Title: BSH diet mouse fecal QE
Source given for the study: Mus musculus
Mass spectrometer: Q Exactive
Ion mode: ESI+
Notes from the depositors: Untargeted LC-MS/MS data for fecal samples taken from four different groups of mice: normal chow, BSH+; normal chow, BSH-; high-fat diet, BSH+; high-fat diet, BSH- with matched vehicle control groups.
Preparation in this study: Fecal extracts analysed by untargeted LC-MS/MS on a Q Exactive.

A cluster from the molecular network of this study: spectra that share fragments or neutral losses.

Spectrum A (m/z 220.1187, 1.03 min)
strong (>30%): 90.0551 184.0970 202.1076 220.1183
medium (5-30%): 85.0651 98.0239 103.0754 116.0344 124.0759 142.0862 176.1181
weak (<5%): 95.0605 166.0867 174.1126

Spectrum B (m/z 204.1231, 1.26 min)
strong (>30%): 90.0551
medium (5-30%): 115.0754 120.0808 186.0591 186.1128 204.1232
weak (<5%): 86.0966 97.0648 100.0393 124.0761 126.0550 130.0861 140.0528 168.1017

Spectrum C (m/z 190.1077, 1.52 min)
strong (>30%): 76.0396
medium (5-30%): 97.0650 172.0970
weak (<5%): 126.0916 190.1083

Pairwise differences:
B to A: +15.9956, +O
C to B: +14.0154, +CH2

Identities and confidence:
A: pantothenic acid, C9H17NO5, [M+H]+, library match (level 2). SMILES CC(C)(CO)C(O)C(=O)NCCC(=O)O. Belongs to Organooxygen compounds.
B: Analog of 3-hydroxybutyroyl alanine (CC(O)CC(=O)NC(C)C(=O)O); mass difference +28.0313, +C2H4. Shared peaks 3, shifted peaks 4. Likely C9H17NO4, observed as [M+H]+. Treat the relationship as a lead only.
C: Composition C8H16NO4+; not identified further. Class: Carboxylic acids and derivatives.
